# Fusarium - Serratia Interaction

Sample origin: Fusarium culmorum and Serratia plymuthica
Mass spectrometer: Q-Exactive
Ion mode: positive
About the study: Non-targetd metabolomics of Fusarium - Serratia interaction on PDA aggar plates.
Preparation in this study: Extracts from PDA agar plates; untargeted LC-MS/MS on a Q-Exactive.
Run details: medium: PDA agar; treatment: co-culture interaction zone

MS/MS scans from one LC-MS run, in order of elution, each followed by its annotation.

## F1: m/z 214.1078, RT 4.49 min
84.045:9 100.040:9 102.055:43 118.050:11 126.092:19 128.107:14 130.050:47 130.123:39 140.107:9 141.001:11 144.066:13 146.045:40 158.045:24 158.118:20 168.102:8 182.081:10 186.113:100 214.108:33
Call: Ion formula C10H16NO4+; adduct and structure open. Estimated probability 0.99.
Peak formulas, by exact mass: 84.045: C4H6NO+ | 100.040: C4H6NO2+ | 102.055: C4H8NO2+ | 118.050: C4H8NO3+ loss of C6H8O | 126.092: C7H12NO+ loss of C3H4O3 | 128.107: C7H14NO+ loss of C3H2O3 | 130.050: C5H8NO3+ loss of C5H8O | 130.123: C7H16NO+ loss of C3O3 | 140.107: C8H14NO+ loss of C2H2O3 | 144.066: C6H10NO3+ loss of C4H6O | 146.045: C5H8NO4+ loss of C5H8 | 158.045: C6H8NO4+ loss of C4H8 | 158.118: C8H16NO2+ loss of C2O2 | 168.102: C9H14NO2+ loss of CH2O2 | 182.081: C9H12NO3+ loss of CH4O | 186.113: C9H16NO3+ loss of CO | 214.108: C10H16NO4+ (precursor)

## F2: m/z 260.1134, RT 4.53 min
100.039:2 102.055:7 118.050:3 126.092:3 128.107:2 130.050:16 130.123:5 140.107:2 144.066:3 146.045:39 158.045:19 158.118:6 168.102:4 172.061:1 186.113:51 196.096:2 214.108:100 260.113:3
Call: Ion formula C11H18NO6+; adduct and structure open. Class: Carboxylic acids and derivatives. Estimated probability 1.00.
Peak formulas, by exact mass: 102.055: C4H8NO2+ | 130.050: C5H8NO3+ | 130.123: C7H16NO+ | 146.045: C5H8NO4+ | 158.045: C6H8NO4+ | 158.118: C8H16NO2+ | 168.102: C9H14NO2+ loss of C2H4O4 | 186.113: C9H16NO3+ loss of C2H2O3 | 214.108: C10H16NO4+ loss of CH2O2 | 260.113: C11H18NO6+ (precursor)

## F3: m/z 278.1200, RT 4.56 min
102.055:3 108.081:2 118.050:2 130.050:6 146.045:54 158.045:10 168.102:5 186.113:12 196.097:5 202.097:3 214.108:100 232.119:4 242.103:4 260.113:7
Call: Unassigned.

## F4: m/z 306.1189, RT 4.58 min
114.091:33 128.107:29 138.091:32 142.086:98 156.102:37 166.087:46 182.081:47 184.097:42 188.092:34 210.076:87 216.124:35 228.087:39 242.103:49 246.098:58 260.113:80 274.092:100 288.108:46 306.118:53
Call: Ion formula C12H20NO8+; adduct and structure open. Class: Carboxylic acids and derivatives. Estimated probability 1.00.
Peak formulas, by exact mass: 114.091: C6H12NO+ | 128.107: C7H14NO+ | 138.091: C8H12NO+ | 142.086: C7H12NO2+ | 156.102: C8H14NO2+ | 166.087: C9H12NO2+ | 182.081: C9H12NO3+ | 184.097: C9H14NO3+ | 188.092: C8H14NO4+ | 210.076: C10H12NO4+ loss of C2H8O4 | 216.124: C10H18NO4+ loss of C2H2O4 | 228.087: C10H14NO5+ loss of C2H6O3 | 242.103: C11H16NO5+ loss of CH2O2 + H2O | 246.098: C10H16NO6+ loss of C2H4O2 | 260.113: C11H18NO6+ loss of CH2O2 | 274.092: C11H16NO7+ loss of CH4O | 288.108: C12H18NO7+ loss of H2O | 306.118: C12H20NO8+ (precursor)

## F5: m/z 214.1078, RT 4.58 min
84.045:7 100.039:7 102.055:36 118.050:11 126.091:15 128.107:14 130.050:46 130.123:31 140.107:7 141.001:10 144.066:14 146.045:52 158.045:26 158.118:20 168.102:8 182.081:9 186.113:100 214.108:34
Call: Ion formula C10H16NO4+; adduct and structure open. Estimated probability 0.99.
Peak formulas, by exact mass: 84.045: C4H6NO+ | 100.039: C4H6NO2+ | 102.055: C4H8NO2+ | 118.050: C4H8NO3+ loss of C6H8O | 126.091: C7H12NO+ loss of C3H4O3 | 128.107: C7H14NO+ loss of C3H2O3 | 130.050: C5H8NO3+ loss of C5H8O | 130.123: C7H16NO+ loss of C3O3 | 140.107: C8H14NO+ loss of C2H2O3 | 144.066: C6H10NO3+ loss of C4H6O | 146.045: C5H8NO4+ loss of C5H8 | 158.045: C6H8NO4+ loss of C4H8 | 158.118: C8H16NO2+ loss of C2O2 | 168.102: C9H14NO2+ loss of CH2O2 | 182.081: C9H12NO3+ loss of CH4O | 186.113: C9H16NO3+ loss of CO | 214.108: C10H16NO4+ (precursor)

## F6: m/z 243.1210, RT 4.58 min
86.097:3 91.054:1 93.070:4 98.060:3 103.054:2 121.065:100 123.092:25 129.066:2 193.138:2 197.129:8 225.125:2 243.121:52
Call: No confident match or formula.

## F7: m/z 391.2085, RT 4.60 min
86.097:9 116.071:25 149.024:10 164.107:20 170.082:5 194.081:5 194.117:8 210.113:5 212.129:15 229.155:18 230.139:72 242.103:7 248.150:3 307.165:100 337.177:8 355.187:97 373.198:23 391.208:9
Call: Ion C17H31N2O8+, likely [M+H]+ of C17H30N2O8; structure open. Class: Carboxylic acids and derivatives. Estimated probability 0.99.
Ranked candidates for C17H30N2O8 [M+H]+: CC(C)CC(NCC(=O)C(O)C(O)C(O)CO)C(=O)N1CCCC1C(=O)O (in silico) (15%) | not listed (85%)
Peak formulas, by exact mass: 86.097: C5H12N+ | 116.071: C5H10NO2+ | 149.024: C8H5O3+ | 164.107: C10H14NO+ | 170.082: C8H12NO3+ | 194.081: C10H12NO3+ | 194.117: C11H16NO2+ | 210.113: C11H16NO3+ | 212.129: C11H18NO3+ | 229.155: C11H21N2O3+ | 230.139: C11H20NO4+ | 242.103: C11H16NO5+ | 307.165: C16H23N2O4+ loss of CH8O4 | 337.177: C17H25N2O5+ loss of 3 H2O | 355.187: C17H27N2O6+ loss of 2 H2O | 373.198: C17H29N2O7+ loss of H2O | 391.208: C17H31N2O8+ (precursor)

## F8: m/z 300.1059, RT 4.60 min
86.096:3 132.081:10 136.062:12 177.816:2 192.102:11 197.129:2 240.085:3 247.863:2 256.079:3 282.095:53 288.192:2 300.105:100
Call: Tentative composition C11H19NNaO7+. Another ion of the same compound would help confirm this. Estimated probability 0.68.
Peak formulas, by exact mass: 86.096: C5H12N+ | 132.081: C9H10N+ | 136.062: C4H10NO4+ | 240.085: C9H15NNaO5+ loss of C2H4O2 | 256.079: C9H15NNaO6+ loss of C2H4O | 282.095: C11H17NNaO6+ loss of H2O | 300.105: C11H19NNaO7+ (precursor)

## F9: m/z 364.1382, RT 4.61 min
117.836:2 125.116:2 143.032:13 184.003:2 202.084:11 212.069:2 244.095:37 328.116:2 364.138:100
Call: Ion C16H23NNaO7+, likely [M+Na]+ of C16H23NO7; structure open. Estimated probability 0.95.
Ranked candidates for C16H23NO7 [M+Na]+: COc1cc(C=CCNC(C=O)C(O)C(O)C(O)CO)ccc1O (30%) | COC(=O)C(Cc1ccccc1)NC(C=O)C(O)C(O)C(O)CO (in silico) (9%) | not listed (61%)
Peak formulas, by exact mass: 143.032: C4H8NaO4+ | 202.084: C10H13NNaO2+ | 212.069: C11H11NNaO2+ | 244.095: C12H15NNaO3+ | 364.138: C16H23NNaO7+ (precursor)

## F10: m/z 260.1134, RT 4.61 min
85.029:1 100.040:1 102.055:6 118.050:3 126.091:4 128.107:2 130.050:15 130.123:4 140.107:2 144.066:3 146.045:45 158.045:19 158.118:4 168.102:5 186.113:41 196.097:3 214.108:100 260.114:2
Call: Ion formula C11H18NO6+; adduct and structure open. Class: Carboxylic acids and derivatives. Estimated probability 1.00.
Peak formulas, by exact mass: 102.055: C4H8NO2+ | 130.050: C5H8NO3+ | 146.045: C5H8NO4+ | 158.045: C6H8NO4+ | 158.118: C8H16NO2+ | 168.102: C9H14NO2+ loss of C2H4O4 | 186.113: C9H16NO3+ loss of C2H2O3 | 214.108: C10H16NO4+ loss of CH2O2 | 260.114: C11H18NO6+ (precursor)

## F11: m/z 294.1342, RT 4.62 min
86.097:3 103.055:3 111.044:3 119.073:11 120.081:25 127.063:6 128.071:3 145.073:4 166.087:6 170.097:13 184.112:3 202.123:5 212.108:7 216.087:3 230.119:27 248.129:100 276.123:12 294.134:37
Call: Ion C15H20NO5+, likely [M+H]+ of C15H19NO5; structure open. Class: Carboxylic acids and derivatives. Estimated probability 0.96.
Peak formulas, by exact mass: 119.073: C8H9N+• | 120.081: C8H10N+ | 166.087: C9H12NO2+ | 170.097: C12H12N+ | 202.123: C13H16NO+ loss of C2H4O4 | 212.108: C14H14NO+ loss of CH6O4 | 230.119: C14H16NO2+ loss of CH2O2 + H2O | 248.129: C14H18NO3+ loss of CH2O2 | 276.123: C15H18NO4+ loss of H2O | 294.134: C15H20NO5+ (precursor)

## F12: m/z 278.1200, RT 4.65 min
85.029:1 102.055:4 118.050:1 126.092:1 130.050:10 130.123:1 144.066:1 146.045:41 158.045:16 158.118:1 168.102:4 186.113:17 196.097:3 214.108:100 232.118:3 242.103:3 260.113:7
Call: No annotation.

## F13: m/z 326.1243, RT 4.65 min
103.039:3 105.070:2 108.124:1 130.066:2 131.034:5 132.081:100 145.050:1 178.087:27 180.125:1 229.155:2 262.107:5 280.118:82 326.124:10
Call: Ion C15H20NO7+, likely [M+H]+ of C15H19NO7; structure open. Class: Carboxylic acids and derivatives. Estimated probability 0.97.
Peak formulas, by exact mass: 131.034: C5H7O4+ | 132.081: C9H10N+ | 178.087: C10H12NO2+ | 262.107: C14H16NO4+ loss of CH2O2 + H2O | 280.118: C14H18NO5+ loss of CH2O2 | 326.124: C15H20NO7+ (precursor)

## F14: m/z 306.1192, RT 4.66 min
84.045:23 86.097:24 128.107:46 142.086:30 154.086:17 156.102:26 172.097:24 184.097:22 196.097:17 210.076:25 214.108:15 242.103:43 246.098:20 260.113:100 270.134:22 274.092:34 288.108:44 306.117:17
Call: Ion C12H20NO8+, likely [M+H]+ of C12H19NO8; structure open. Class: Carboxylic acids and derivatives. Estimated probability 0.97.
Peak formulas, by exact mass: 84.045: C4H6NO+ | 86.097: C5H12N+ | 128.107: C7H14NO+ | 142.086: C7H12NO2+ | 154.086: C8H12NO2+ | 156.102: C8H14NO2+ | 172.097: C8H14NO3+ | 184.097: C9H14NO3+ | 196.097: C10H14NO3+ | 210.076: C10H12NO4+ loss of C2H8O4 | 214.108: C10H16NO4+ loss of C2H4O4 | 242.103: C11H16NO5+ loss of CH2O2 + H2O | 246.098: C10H16NO6+ loss of C2H4O2 | 260.113: C11H18NO6+ loss of CH2O2 | 274.092: C11H16NO7+ loss of CH4O | 288.108: C12H18NO7+ loss of H2O | 306.117: C12H20NO8+ (precursor)

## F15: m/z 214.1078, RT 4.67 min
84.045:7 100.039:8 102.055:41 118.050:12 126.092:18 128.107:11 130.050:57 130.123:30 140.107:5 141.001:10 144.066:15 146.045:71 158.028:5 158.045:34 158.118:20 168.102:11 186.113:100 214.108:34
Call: Ion formula C10H16NO4+; adduct and structure open. Estimated probability 0.99.
Peak formulas, by exact mass: 84.045: C4H6NO+ | 100.039: C4H6NO2+ | 102.055: C4H8NO2+ | 118.050: C4H8NO3+ loss of C6H8O | 126.092: C7H12NO+ loss of C3H4O3 | 128.107: C7H14NO+ loss of C3H2O3 | 130.050: C5H8NO3+ loss of C5H8O | 130.123: C7H16NO+ loss of C3O3 | 140.107: C8H14NO+ loss of C2H2O3 | 144.066: C6H10NO3+ loss of C4H6O | 146.045: C5H8NO4+ loss of C5H8 | 158.045: C6H8NO4+ loss of C4H8 | 158.118: C8H16NO2+ loss of C2O2 | 168.102: C9H14NO2+ loss of CH2O2 | 186.113: C9H16NO3+ loss of CO | 214.108: C10H16NO4+ (precursor)

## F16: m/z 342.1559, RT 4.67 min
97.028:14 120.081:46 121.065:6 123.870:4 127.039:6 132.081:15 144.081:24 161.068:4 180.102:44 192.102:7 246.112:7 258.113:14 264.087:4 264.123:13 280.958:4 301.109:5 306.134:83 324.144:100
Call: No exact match. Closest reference: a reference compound, O=CC(NC(Cc1ccccc1)C(=O)O)C(O)C(O)C(O)CO ([M+H]+ 328.1391), shifted by +14.0157 (+CH2). Formula C16H23NO7, [M+H]+. Treat the relationship as a lead only.
Peak formulas, by exact mass: 97.028: C5H5O2+ | 120.081: C8H10N+ | 121.065: C8H9O+ | 127.039: C6H7O3+ | 132.081: C9H10N+ | 144.081: C10H10N+ | 180.102: C10H14NO2+ | 192.102: C11H14NO2+ | 246.112: C14H16NO3+ loss of C2H8O4 | 258.113: C15H16NO3+ loss of CH8O4 | 264.123: C14H18NO4+ loss of C2H6O3 | 306.134: C16H20NO5+ loss of 2 H2O | 324.144: C16H22NO6+ loss of H2O

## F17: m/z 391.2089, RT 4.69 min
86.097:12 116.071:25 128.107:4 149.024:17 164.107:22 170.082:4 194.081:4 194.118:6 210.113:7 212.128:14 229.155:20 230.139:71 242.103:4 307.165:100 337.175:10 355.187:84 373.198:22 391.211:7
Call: Ion C17H31N2O8+, likely [M+H]+ of C17H30N2O8; structure open. Class: Carboxylic acids and derivatives. Estimated probability 0.99.
Ranked candidates for C17H30N2O8 [M+H]+: CC(C)CC(NCC(=O)C(O)C(O)C(O)CO)C(=O)N1CCCC1C(=O)O (in silico) (15%) | not listed (85%)
Peak formulas, by exact mass: 86.097: C5H12N+ | 116.071: C5H10NO2+ | 128.107: C7H14NO+ | 149.024: C8H5O3+ | 164.107: C10H14NO+ | 170.082: C8H12NO3+ | 194.081: C10H12NO3+ | 194.118: C11H16NO2+ | 210.113: C11H16NO3+ | 212.128: C11H18NO3+ | 229.155: C11H21N2O3+ | 230.139: C11H20NO4+ | 242.103: C11H16NO5+ | 307.165: C16H23N2O4+ loss of CH8O4 | 337.175: C17H25N2O5+ loss of 3 H2O | 355.187: C17H27N2O6+ loss of 2 H2O | 373.198: C17H29N2O7+ loss of H2O | 391.211: C17H31N2O8+ (precursor)

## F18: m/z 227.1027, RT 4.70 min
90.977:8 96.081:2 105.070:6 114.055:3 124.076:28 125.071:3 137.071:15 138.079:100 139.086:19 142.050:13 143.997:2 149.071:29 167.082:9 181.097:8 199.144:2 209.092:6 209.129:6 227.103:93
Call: Ion formula C10H15N2O4+; adduct and structure open. Estimated probability 1.00.
Peak formulas, by exact mass: 105.070: C8H9+ | 124.076: C7H10NO+ | 137.071: C7H9N2O+ loss of C3H6O3 | 138.079: C7H10N2O+• | 139.086: C7H11N2O+ loss of C3H4O3 | 142.050: C6H8NO3+ loss of C4H7NO | 149.071: C8H9N2O+ loss of C2H6O3 | 167.082: C8H11N2O2+ loss of C2H4O2 | 181.097: C9H13N2O2+ loss of CH2O2 | 209.092: C10H13N2O3+ loss of H2O | 227.103: C10H15N2O4+ (precursor)

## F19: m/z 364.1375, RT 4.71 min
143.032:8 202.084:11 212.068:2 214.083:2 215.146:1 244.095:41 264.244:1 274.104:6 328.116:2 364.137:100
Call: Ion C16H23NNaO7+, likely [M+Na]+ of C16H23NO7; structure open. Estimated probability 0.95.
Ranked candidates for C16H23NO7 [M+Na]+: COc1cc(C=CCNC(C=O)C(O)C(O)C(O)CO)ccc1O (30%) | COC(=O)C(Cc1ccccc1)NC(C=O)C(O)C(O)C(O)CO (in silico) (9%) | not listed (61%)
Peak formulas, by exact mass: 143.032: C4H8NaO4+ | 202.084: C10H13NNaO2+ | 212.068: C11H11NNaO2+ | 214.083: C11H13NNaO2+ | 244.095: C12H15NNaO3+ | 274.104: C13H17NNaO4+ loss of C3H6O3 | 364.137: C16H23NNaO7+ (precursor)

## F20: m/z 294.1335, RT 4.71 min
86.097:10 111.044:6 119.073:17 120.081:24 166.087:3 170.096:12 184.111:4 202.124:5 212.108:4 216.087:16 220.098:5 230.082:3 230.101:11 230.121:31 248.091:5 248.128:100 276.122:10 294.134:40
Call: Ion C15H20NO5+, likely [M+H]+ of C15H19NO5; structure open. Class: Carboxylic acids and derivatives. Estimated probability 0.93.
Peak formulas, by exact mass: 86.097: C5H12N+ | 111.044: C6H7O2+ | 119.073: C8H9N+• | 120.081: C8H10N+ | 170.096: C12H12N+ | 184.111: C13H14N+ | 202.124: C13H16NO+ loss of C2H4O4 | 212.108: C14H14NO+ loss of CH6O4 | 216.087: C9H14NO5+ loss of C6H6 | 220.098: C12H14NO3+ loss of C3H6O2 | 230.101: C10H16NO5+ loss of C5H4 | 248.091: C13H14NO4+ loss of C2H6O | 248.128: C14H18NO3+ loss of CH2O2 | 276.122: C15H18NO4+ loss of H2O | 294.134: C15H20NO5+ (precursor)
